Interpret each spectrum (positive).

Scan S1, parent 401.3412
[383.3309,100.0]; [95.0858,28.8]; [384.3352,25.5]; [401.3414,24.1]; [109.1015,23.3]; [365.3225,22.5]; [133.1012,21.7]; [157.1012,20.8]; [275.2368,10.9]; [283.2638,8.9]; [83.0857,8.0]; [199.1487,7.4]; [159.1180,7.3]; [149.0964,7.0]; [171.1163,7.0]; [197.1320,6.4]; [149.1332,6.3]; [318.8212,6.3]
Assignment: Ion formula C27H45O2+; adduct and structure open. Likely class: Steroids and steroid derivatives. Confidence 1.00. tR 414 s.
Annotated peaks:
- m/z 83.0857 C6H11+
- m/z 95.0858 C7H11+
- m/z 109.1015 C8H13+
- m/z 133.1012 C10H13+
- m/z 149.0964 C10H13O+
- m/z 149.1332 C11H17+
- m/z 157.1012 C12H13+
- m/z 171.1163 C13H15+
- m/z 197.1320 C15H17+
- m/z 199.1487 C15H19+
- m/z 275.2368 C19H31O+
- m/z 283.2638 C18H35O2+
- m/z 383.3309 C27H43O+
- m/z 401.3414 C27H45O2+ (precursor)

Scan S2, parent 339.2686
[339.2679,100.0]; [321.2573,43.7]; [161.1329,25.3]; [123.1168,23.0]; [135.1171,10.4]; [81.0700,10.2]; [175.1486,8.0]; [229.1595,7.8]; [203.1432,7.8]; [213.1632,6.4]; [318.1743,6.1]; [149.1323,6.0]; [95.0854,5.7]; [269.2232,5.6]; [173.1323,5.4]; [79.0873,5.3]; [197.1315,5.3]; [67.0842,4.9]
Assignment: Ion formula C24H35O+; adduct and structure open. Confidence 0.94. tR 414 s.
Annotated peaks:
- m/z 81.0700 C6H9+
- m/z 95.0854 C7H11+
- m/z 123.1168 C9H15+
- m/z 135.1171 C10H15+
- m/z 149.1323 C11H17+
- m/z 161.1329 C12H17+
- m/z 173.1323 C13H17+
- m/z 175.1486 C13H19+
- m/z 203.1432 C14H19O+
- m/z 213.1632 C16H21+
- m/z 229.1595 C16H21O+
- m/z 321.2573 C24H33+
- m/z 339.2679 C24H35O+ (precursor)

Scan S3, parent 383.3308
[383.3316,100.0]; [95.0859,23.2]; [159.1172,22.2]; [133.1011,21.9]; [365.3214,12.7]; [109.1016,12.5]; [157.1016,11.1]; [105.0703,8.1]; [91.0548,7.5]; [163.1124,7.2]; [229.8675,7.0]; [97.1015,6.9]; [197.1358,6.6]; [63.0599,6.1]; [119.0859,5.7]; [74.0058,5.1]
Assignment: Ion formula C27H43O+; adduct and structure open. Likely class: Steroids and steroid derivatives. Confidence 1.00. tR 415 s.
Annotated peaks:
- m/z 91.0548 C7H7+
- m/z 95.0859 C7H11+
- m/z 97.1015 C7H13+
- m/z 105.0703 C8H9+
- m/z 109.1016 C8H13+
- m/z 119.0859 C9H11+
- m/z 133.1011 C10H13+
- m/z 157.1016 C12H13+
- m/z 159.1172 C12H15+
- m/z 163.1124 C11H15O+
- m/z 365.3214 C27H41+
- m/z 383.3316 C27H43O+ (precursor)

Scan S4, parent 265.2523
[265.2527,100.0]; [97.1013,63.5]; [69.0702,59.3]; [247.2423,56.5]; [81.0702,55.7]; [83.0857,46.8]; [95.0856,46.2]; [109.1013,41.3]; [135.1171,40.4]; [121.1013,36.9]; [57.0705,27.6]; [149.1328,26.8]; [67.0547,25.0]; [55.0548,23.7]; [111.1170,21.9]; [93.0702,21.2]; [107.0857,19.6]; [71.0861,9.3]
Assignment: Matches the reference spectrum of FA 18:1: C18H34O2, ion [M+H-H2O]+. tR 417 s.
Annotated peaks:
- m/z 55.0548 C4H7+
- m/z 57.0705 C4H9+
- m/z 67.0547 C5H7+
- m/z 69.0702 C5H9+
- m/z 71.0861 C5H11+
- m/z 81.0702 C6H9+
- m/z 83.0857 C6H11+
- m/z 93.0702 C7H9+
- m/z 95.0856 C7H11+
- m/z 97.1013 C7H13+
- m/z 107.0857 C8H11+
- m/z 109.1013 C8H13+
- m/z 111.1170 C8H15+
- m/z 121.1013 C9H13+
- m/z 135.1171 C10H15+
- m/z 149.1328 C11H17+
- m/z 247.2423 C18H31+
- m/z 265.2527 C18H33O+ (precursor)

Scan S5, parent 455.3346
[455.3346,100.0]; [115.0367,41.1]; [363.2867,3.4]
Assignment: C24H48NaO6+; most likely C24H48O6 as [M+Na]+. No structure assigned. Likely class: Fatty Acyls. Confidence 1.00. tR 418 s.
Annotated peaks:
- m/z 115.0367 C3H8NaO3+
- m/z 363.2867 C21H40NaO3+
- m/z 455.3346 C24H48NaO6+ (precursor)

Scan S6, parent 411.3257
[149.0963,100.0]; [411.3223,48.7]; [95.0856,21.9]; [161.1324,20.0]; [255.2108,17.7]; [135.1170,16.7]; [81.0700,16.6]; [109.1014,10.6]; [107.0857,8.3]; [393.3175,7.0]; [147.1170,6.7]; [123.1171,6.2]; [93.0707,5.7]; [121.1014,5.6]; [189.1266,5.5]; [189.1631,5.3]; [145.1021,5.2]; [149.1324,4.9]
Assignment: Ion formula C28H43O2+; adduct and structure open. Confidence 0.99. tR 418 s.
Annotated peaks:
- m/z 81.0700 C6H9+
- m/z 93.0707 C7H9+
- m/z 95.0856 C7H11+
- m/z 107.0857 C8H11+
- m/z 109.1014 C8H13+
- m/z 121.1014 C9H13+
- m/z 123.1171 C9H15+
- m/z 135.1170 C10H15+
- m/z 145.1021 C11H13+
- m/z 147.1170 C11H15+
- m/z 149.0963 C10H13O+
- m/z 149.1324 C11H17+
- m/z 161.1324 C12H17+
- m/z 189.1266 C13H17O+
- m/z 189.1631 C14H21+
- m/z 255.2108 C19H27+
- m/z 411.3223 C28H43O2+ (precursor)

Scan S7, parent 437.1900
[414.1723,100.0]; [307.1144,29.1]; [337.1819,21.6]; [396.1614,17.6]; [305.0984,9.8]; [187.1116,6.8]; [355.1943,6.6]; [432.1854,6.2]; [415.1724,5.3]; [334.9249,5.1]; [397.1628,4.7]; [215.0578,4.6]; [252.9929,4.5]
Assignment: Not annotated. tR 419 s.

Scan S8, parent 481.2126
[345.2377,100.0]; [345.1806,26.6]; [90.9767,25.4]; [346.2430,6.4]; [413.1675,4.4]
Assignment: No confident match or formula. tR 419 s.

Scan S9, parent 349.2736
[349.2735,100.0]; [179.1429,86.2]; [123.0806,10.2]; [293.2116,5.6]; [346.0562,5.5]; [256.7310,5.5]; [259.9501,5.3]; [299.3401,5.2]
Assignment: Ion formula C22H37O3+; adduct and structure open. Confidence 0.98. tR 420 s.
Annotated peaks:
- m/z 123.0806 C8H11O+
- m/z 179.1429 C12H19O+
- m/z 293.2116 C18H29O3+
- m/z 349.2735 C22H37O3+ (precursor)

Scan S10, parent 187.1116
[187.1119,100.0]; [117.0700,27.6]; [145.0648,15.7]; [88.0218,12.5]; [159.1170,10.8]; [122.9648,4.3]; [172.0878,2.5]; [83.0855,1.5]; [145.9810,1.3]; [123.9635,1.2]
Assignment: Ion formula C13H15O+; adduct and structure open. Confidence 0.99. tR 423 s.
Annotated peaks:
- m/z 83.0855 C6H11+
- m/z 117.0700 C9H9+
- m/z 145.0648 C10H9O+
- m/z 159.1170 C12H15+
- m/z 187.1119 C13H15O+ (precursor)

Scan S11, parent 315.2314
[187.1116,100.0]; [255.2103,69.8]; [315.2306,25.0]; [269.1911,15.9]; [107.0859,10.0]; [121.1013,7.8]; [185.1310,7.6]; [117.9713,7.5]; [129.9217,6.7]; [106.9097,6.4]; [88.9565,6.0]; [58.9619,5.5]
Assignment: Ion formula C21H31O2+; adduct and structure open. Confidence 0.98. tR 423 s.
Chance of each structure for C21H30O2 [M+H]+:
- androsta-5,16-dien-3-yl acetate, CC(=O)OC1CCC2(C)C(=CCC3C4CC=CC4(C)CCC32)C1, p=17%
- COC(=O)C1(C)CCCC2(C)C3CCC4C(C)=CC(=CCC12)C43, p=6%
- C=CC1C(C)=CCC2(C)C3=C(CCC12)C(C)(C(=O)OC)CCC3, p=3%
- other, p=74%
Annotated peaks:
- m/z 107.0859 C8H11+
- m/z 121.1013 C9H13+
- m/z 187.1116 C13H15O+
- m/z 255.2103 C19H27+
- m/z 269.1911 C19H25O+
- m/z 315.2306 C21H31O2+ (precursor)

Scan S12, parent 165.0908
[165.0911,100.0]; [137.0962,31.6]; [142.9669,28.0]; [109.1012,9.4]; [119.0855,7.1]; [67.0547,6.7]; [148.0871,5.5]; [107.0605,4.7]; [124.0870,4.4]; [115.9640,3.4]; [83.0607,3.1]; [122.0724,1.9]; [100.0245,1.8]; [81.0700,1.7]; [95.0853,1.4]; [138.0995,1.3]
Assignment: Ion formula C10H13O2+; adduct and structure open. Possibly formed in the source. Confidence 0.99. tR 426 s.
Annotated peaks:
- m/z 67.0547 C5H7+
- m/z 81.0700 C6H9+
- m/z 95.0853 C7H11+
- m/z 109.1012 C8H13+
- m/z 119.0855 C9H11+
- m/z 137.0962 C9H13O+
- m/z 165.0911 C10H13O2+ (precursor)

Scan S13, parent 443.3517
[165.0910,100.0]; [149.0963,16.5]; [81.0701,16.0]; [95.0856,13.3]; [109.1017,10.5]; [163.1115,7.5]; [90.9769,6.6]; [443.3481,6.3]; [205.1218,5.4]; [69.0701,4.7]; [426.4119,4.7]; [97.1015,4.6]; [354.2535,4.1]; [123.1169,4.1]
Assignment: Ion formula C29H47O3+; adduct and structure open. Confidence 1.00. tR 427 s.
Chance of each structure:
- 13'-carboxy-alpha-tocopherol, Cc1c(C)c2c(c(C)c1O)CCC(C)(CCCC(C)CCCC(C)CCCC(C)C(=O)O)O2 as [M+H-H2O]+, p=9%
- CC(C=O)=CCCC(C)CCCC(C)CCCC1(C)CCc2c(C)c(O)c(C)c(C)c2O1 as [M+H]+ (in silico), p=3%
- other, p=88%
Annotated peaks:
- m/z 69.0701 C5H9+
- m/z 81.0701 C6H9+
- m/z 95.0856 C7H11+
- m/z 97.1015 C7H13+
- m/z 109.1017 C8H13+
- m/z 123.1169 C9H15+
- m/z 149.0963 C10H13O+
- m/z 163.1115 C11H15O+
- m/z 165.0910 C10H13O2+
- m/z 205.1218 C13H17O2+
- m/z 443.3481 C29H47O3+ (precursor)

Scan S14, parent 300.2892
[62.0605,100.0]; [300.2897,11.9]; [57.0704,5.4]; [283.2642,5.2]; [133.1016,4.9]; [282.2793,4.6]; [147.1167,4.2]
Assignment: [M+H]+, C18H37NO2, C(CCCCCCCCC)CCCCCC(=O)NCCO, Palmitoylethanolamide [level 2] Lipid shorthand: NAE 16:0. The spectrum does not place double bonds or branches. tR 435 s.
Annotated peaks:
- m/z 57.0704 C4H9+
- m/z 62.0605 C2H8NO+
- m/z 282.2793 C18H36NO+
- m/z 283.2642 C18H35O2+
- m/z 300.2897 C18H38NO2+ (precursor)

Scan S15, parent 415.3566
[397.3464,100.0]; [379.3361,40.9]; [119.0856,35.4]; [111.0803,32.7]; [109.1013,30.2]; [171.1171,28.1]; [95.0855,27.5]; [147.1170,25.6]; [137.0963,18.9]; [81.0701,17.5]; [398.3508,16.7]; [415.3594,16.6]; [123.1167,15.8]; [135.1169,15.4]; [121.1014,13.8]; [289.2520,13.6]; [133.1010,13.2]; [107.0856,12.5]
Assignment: C28H47O2+; most likely C28H46O2 as [M+H]+. No structure assigned. Likely class: Steroids and steroid derivatives. Confidence 0.88. tR 443 s.
Annotated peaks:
- m/z 81.0701 C6H9+
- m/z 95.0855 C7H11+
- m/z 107.0856 C8H11+
- m/z 109.1013 C8H13+
- m/z 111.0803 C7H11O+
- m/z 119.0856 C9H11+
- m/z 121.1014 C9H13+
- m/z 123.1167 C9H15+
- m/z 133.1010 C10H13+
- m/z 135.1169 C10H15+
- m/z 137.0963 C9H13O+
- m/z 147.1170 C11H15+
- m/z 171.1171 C13H15+
- m/z 289.2520 C20H33O+
- m/z 379.3361 C28H43+
- m/z 397.3464 C28H45O+
- m/z 415.3594 C28H47O2+ (precursor)

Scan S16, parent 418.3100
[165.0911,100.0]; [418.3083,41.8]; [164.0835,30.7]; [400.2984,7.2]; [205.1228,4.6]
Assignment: Unknown. tR 461 s.

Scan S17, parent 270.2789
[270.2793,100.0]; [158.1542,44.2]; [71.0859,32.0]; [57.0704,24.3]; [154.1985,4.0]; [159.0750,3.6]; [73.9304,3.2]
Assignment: C17H36NO+; most likely C17H35NO as [M+H]+. No structure assigned. Confidence 0.97. tR 471 s.
Chance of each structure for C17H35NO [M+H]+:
- N,N-bis(2-ethylhexyl)formamide, CCCCC(CC)CN(C=O)CC(CC)CCCC, p=28%
- N,N-dioctylformamide, CCCCCCCCN(C=O)CCCCCCCC, p=6%
- N-octylnonanamide, CCCCCCCCNC(=O)CCCCCCCC, p=4%
- other, p=62%
Annotated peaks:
- m/z 57.0704 C4H9+
- m/z 71.0859 C5H11+
- m/z 158.1542 C9H20NO+
- m/z 270.2793 C17H36NO+ (precursor)

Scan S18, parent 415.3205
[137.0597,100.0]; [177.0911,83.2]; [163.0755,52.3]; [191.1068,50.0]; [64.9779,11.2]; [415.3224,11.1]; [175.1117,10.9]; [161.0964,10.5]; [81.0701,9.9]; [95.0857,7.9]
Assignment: Ion formula C27H43O3+; adduct and structure open. Confidence 0.99. tR 478 s.
Annotated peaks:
- m/z 81.0701 C6H9+
- m/z 95.0857 C7H11+
- m/z 137.0597 C8H9O2+
- m/z 161.0964 C11H13O+
- m/z 163.0755 C10H11O2+
- m/z 175.1117 C12H15O+
- m/z 177.0911 C11H13O2+
- m/z 191.1068 C12H15O2+
- m/z 415.3224 C27H43O3+ (precursor)

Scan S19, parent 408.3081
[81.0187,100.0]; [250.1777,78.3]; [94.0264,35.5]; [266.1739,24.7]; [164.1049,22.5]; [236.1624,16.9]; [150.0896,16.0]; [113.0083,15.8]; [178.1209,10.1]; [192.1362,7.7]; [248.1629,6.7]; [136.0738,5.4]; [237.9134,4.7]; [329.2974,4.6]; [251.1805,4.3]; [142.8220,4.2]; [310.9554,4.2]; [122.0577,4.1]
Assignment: No annotation. tR 492 s.

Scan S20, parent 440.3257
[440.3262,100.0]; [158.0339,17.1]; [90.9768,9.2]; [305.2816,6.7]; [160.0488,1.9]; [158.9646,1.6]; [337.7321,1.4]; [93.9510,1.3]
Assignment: Not annotated. tR 493 s.

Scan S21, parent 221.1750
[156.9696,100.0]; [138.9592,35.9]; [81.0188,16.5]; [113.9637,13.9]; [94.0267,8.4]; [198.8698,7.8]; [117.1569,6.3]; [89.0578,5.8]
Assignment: Not annotated. tR 493 s.

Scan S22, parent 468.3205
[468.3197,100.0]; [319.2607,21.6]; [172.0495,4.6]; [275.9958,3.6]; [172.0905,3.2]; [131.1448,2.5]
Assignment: No annotation. tR 495 s.

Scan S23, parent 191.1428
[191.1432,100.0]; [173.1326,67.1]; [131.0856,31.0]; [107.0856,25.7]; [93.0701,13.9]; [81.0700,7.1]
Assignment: C13H19O+; most likely C13H18O as [M+H]+. No structure assigned. Confidence 0.88. tR 498 s.
Chance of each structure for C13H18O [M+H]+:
- C=C1C=CC2C(=O)CC(C)(C)CC2C1, p=20%
- 5a-methyl-4,4a,6,9,9a,9b-hexahydro-1H-dibenzofuran, CC12CC=CCC1C1CC=CCC1O2, p=11%
- other, p=69%
Annotated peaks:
- m/z 81.0700 C6H9+
- m/z 93.0701 C7H9+
- m/z 107.0856 C8H11+
- m/z 131.0856 C10H11+
- m/z 173.1326 C13H17+
- m/z 191.1432 C13H19O+ (precursor)

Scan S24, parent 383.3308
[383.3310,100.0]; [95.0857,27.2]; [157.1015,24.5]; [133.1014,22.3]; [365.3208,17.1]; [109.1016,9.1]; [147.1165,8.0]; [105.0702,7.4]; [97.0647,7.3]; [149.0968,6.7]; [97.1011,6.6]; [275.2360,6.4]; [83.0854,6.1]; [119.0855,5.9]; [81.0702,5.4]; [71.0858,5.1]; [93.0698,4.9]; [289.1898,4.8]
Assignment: Ion formula C27H43O+; adduct and structure open. Likely class: Steroids and steroid derivatives. Confidence 1.00. tR 505 s.
Annotated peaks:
- m/z 71.0858 C5H11+
- m/z 81.0702 C6H9+
- m/z 83.0854 C6H11+
- m/z 93.0698 C7H9+
- m/z 95.0857 C7H11+
- m/z 97.0647 C6H9O+
- m/z 97.1011 C7H13+
- m/z 105.0702 C8H9+
- m/z 109.1016 C8H13+
- m/z 119.0855 C9H11+
- m/z 133.1014 C10H13+
- m/z 147.1165 C11H15+
- m/z 149.0968 C10H13O+
- m/z 157.1015 C12H13+
- m/z 365.3208 C27H41+
- m/z 383.3310 C27H43O+ (precursor)

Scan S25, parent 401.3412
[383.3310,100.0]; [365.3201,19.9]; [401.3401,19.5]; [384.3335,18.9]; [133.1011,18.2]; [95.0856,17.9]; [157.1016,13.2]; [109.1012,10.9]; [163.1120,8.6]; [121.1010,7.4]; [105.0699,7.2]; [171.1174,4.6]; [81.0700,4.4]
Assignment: Ion formula C27H45O2+; adduct and structure open. Confidence 1.00. tR 506 s.
Annotated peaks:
- m/z 81.0700 C6H9+
- m/z 95.0856 C7H11+
- m/z 105.0699 C8H9+
- m/z 109.1012 C8H13+
- m/z 121.1010 C9H13+
- m/z 133.1011 C10H13+
- m/z 157.1016 C12H13+
- m/z 163.1120 C11H15O+
- m/z 171.1174 C13H15+
- m/z 365.3201 C27H41+
- m/z 383.3310 C27H43O+
- m/z 401.3401 C27H45O2+ (precursor)

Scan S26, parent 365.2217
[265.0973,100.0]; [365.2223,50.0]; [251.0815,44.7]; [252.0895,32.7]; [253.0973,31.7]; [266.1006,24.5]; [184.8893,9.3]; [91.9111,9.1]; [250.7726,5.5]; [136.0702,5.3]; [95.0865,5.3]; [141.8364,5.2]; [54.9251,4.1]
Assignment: C23H29N2O2+; most likely C23H28N2O2 as [M+H]+. No structure assigned. Confidence 0.97. tR 507 s.
Chance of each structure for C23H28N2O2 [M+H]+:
- 1-(methylamino)-4-(octylamino)anthracene-9,10-dione, CCCCCCCCNc1ccc(NC)c2c1C(=O)c1ccccc1C2=O, p=47%
- 1-(2-ethylhexylamino)-4-(methylamino)anthracene-9,10-dione, CCCCC(CC)CNc1ccc(NC)c2c1C(=O)c1ccccc1C2=O, p=18%
- other, p=35%
Annotated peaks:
- m/z 95.0865 C7H11+
- m/z 251.0815 C15H11N2O2+
- m/z 252.0895 C15H12N2O2+•
- m/z 253.0973 C15H13N2O2+
- m/z 265.0973 C16H13N2O2+
- m/z 365.2223 C23H29N2O2+ (precursor)

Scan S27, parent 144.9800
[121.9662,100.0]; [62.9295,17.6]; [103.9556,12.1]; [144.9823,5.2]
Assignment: Unknown. tR 521 s.

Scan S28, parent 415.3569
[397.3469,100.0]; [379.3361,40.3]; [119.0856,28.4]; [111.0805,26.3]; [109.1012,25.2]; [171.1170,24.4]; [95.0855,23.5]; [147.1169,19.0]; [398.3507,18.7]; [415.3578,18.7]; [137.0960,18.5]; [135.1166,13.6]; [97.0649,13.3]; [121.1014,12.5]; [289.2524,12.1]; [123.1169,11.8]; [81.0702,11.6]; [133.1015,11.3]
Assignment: C28H47O2+; most likely C28H46O2 as [M+H]+. No structure assigned. Confidence 0.88. tR 528 s.
Annotated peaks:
- m/z 81.0702 C6H9+
- m/z 95.0855 C7H11+
- m/z 97.0649 C6H9O+
- m/z 109.1012 C8H13+
- m/z 111.0805 C7H11O+
- m/z 119.0856 C9H11+
- m/z 121.1014 C9H13+
- m/z 123.1169 C9H15+
- m/z 133.1015 C10H13+
- m/z 135.1166 C10H15+
- m/z 137.0960 C9H13O+
- m/z 147.1169 C11H15+
- m/z 171.1170 C13H15+
- m/z 289.2524 C20H33O+
- m/z 379.3361 C28H43+
- m/z 397.3469 C28H45O+
- m/z 415.3578 C28H47O2+ (precursor)

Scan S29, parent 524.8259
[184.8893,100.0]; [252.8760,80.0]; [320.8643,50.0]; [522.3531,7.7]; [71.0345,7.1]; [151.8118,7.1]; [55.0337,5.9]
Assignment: Unassigned. tR 529 s.

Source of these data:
Organism or sample type: Rattus norvegicus
Acquired on: Q Exactive
Preparation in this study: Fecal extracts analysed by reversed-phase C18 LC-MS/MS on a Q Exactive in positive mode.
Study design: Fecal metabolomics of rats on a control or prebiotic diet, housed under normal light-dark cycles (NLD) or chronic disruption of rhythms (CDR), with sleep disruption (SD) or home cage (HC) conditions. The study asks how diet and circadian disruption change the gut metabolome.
Run details: setting: chronic disruption of rhythms; material: feces; treatment: control diet
Data set: ONR Primary - Rat - fecal
Accession: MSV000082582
